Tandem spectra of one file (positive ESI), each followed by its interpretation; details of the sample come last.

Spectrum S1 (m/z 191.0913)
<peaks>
> '191.0913','5' <C8H15O5+ precursor>
> '103.0389','100' <C4H7O3+ (C4H8O2 lost)>
> '89.0598','15' <C4H9O2+>
> '87.0441','93' <C4H7O2+>
> '59.0495','5' <C3H7O+>
</peaks>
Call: Composition C8H15O5+; not identified further. (p = 0.99). Retention 2.2 min.

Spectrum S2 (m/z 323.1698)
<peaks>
> '147.0654','7' <C6H11O4+>
> '133.0859','12'
> '131.0702','6' <C6H11O3+>
> '103.0751','5' <C5H11O2+>
> '103.0390','100' <C4H7O3+>
> '89.0598','32' <C4H9O2+>
> '87.0441','28' <C4H7O2+>
> '59.0496','6' <C3H7O+>
</peaks>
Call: Composition C14H27O8+; not identified further. (p = 1.00). Retention 2.2 min.

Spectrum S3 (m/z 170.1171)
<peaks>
> '170.1169','28' <C9H16NO2+ precursor>
> '146.9618','5'
> '140.1072','5' <C8H14NO+ (CH2O lost)>
> '138.0912','100' <C8H12NO+ (CH4O lost)>
> '128.9513','5'
> '114.9010','3'
> '113.1306','3'
> '110.0965','25' <C7H12N+ (C2H4O2 lost)>
> '110.0598','23' <C6H8NO+ (C3H8O lost)>
> '97.0648','4'
> '96.0442','5' <C5H6NO+ (C4H10O lost)>
> '95.0856','6' <C7H11+ (C2H5NO2 lost)>
> '93.0703','6' <C7H9+ (C2H7NO2 lost)>
> '89.0708','5'
> '85.0645','4'
> '67.0546','3'
</peaks>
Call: Composition C9H16NO2+; not identified further. (p = 0.98). Retention 2.3 min.

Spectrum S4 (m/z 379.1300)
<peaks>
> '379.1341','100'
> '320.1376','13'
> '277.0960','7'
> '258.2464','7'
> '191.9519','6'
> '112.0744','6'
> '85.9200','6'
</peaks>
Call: No confident match or formula. Retention 2.3 min.

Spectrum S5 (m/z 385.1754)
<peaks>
> '385.1758','100' <C21H25N2O5+ precursor>
> '324.1456','24' <C19H20N2O3+•>
> '323.1381','4' <C19H19N2O3+ (C2H6O2 lost)>
> '307.1415','3' <C16H21NO5+•>
> '285.1221','9' <C16H17N2O3+>
> '225.1019','4' <C14H13N2O+>
> '211.0833','4' <C10H13NO4+•>
> '146.0818','3' <C6H12NO3+>
> '136.8886','2'
> '101.0594','3' <C5H9O2+>
> '91.1012','2'
> '58.0602','2'
</peaks>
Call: C21H25N2O5+ fits the precursor and fragments; [M+H]+ of C21H24N2O5. Structure not assigned. Retention 2.2 min.

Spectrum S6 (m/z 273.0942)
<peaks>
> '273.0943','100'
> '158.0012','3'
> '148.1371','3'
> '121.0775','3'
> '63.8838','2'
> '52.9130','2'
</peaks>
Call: Unknown. Retention 2.1 min.

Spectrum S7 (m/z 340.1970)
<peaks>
> '340.1931','32' <C14H30NO8+ precursor>
> '201.1257','5'
> '133.0856','21'
> '103.0393','10' <C4H7O3+>
> '102.0549','100' <C4H8NO2+>
> '89.0599','33' <C4H9O2+>
> '87.0441','23' <C4H7O2+>
> '86.0913','4'
</peaks>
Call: Ion C14H30NO8+, likely [M+H]+ of C14H29NO8; structure open. (p = 0.99). Retention 2.2 min.
Possible structures for C14H29NO8 [M+H]+ (probability): NC(=O)COCCOCCOCCOCCOCCOCCO 30%; CNC(=O)OCCOCCOCCOCCOCCOCCO 18%; NCC(=O)OCCOCCOCCOCCOCCOCCO 17%; not listed 35%

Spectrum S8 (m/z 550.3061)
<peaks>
> '372.2331','4'
> '371.2274','28' <C16H35O9+>
> '177.1119','22' <C8H17O4+>
> '133.0857','64'
> '89.0596','100' <C4H9O2+>
</peaks>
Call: Ion C22H48NO14+, likely [M+NH4]+ of C22H44O14; structure open. (p = 0.99). Retention 2.4 min.
Possible structures for C22H44O14 [M+NH4]+ (probability): OCCOCCOCCOCCOCCOCCOCCOCCOC1OC(CO)C(O)C(O)C1O (in silico) 20%; not listed 80%

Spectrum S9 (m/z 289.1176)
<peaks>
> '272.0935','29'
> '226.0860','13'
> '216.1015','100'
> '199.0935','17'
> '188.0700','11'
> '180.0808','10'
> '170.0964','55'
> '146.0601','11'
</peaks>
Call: Not annotated. Retention 2.3 min.

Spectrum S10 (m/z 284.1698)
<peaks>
> '239.1495','8' <C10H23O6+ (CH3NO lost)>
> '148.8455','6'
> '133.0858','38'
> '89.0597','100' <C4H9O2+>
> '73.0284','11' <C3H5O2+>
</peaks>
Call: Ion C11H26NO7+, likely [M+NH4]+ of C11H22O7; structure open. Class: Carboxylic acids and derivatives. (p = 0.93). Retention 2.1 min.
Possible structures for C11H22O7 [M+NH4]+ (probability): O=COCCOCCOCCOCCOCCO (in silico) 21%; not listed 79%

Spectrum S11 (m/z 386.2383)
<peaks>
> '386.2378','15' <C16H36NO9+ precursor>
> '341.1806','7' <C14H29O9+ (C2H7N lost)>
> '323.1705','20' <C14H27O8+ (C2H9NO lost)>
> '235.1190','6'
> '207.1226','5' <C9H19O5+>
> '195.1212','3'
> '191.0908','20' <C8H15O5+>
> '177.1127','4'
> '147.0650','40' <C6H11O4+>
> '133.0860','32'
> '131.0700','6' <C6H11O3+>
> '121.0861','5' <C5H13O3+>
> '103.0390','100' <C4H7O3+>
> '89.0597','31' <C4H9O2+>
> '87.0441','23' <C4H7O2+>
> '84.0361','3'
</peaks>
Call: Ion C16H36NO9+, likely [M+NH4]+ of C16H32O9; structure open. (p = 0.94). Retention 2.2 min.
Possible structures for C16H32O9 [M+NH4]+ (probability): CCOC(=O)COCCOCCOCCOCCOCCOCCO 14%; not listed 86%

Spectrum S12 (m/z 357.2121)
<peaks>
> '177.1118','5' <C8H17O4+>
> '133.0858','55'
> '119.0700','4'
> '101.0596','13' <C5H9O2+>
> '89.0598','100' <C4H9O2+>
> '87.0440','21' <C4H7O2+>
> '75.0445','3'
> '57.0339','5' <C3H5O+>
</peaks>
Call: Ion C15H33O9+, likely [M+H]+ of C15H32O9; structure open. (p = 0.96). Retention 2.1 min.
Possible structures for C15H32O9 [M+H]+ (probability): 1,3-bis[2-[2-(2-hydroxyethoxy)ethoxy]ethoxy]propan-2-ol, OCCOCCOCCOCC(O)COCCOCCOCCO 10%; OCCOCCOCCOCCOCC(O)COCCOCCO (in silico) 7%; not listed 83%

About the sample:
Organism: Homo sapiens
Acquired on: Q Exactive
Treatment: baseline (normal sleep)
Time: visit 2
Method: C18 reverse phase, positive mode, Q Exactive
Material: stool
Extract: ethanol-water (9:1)
Study: ONR Primary - Stool
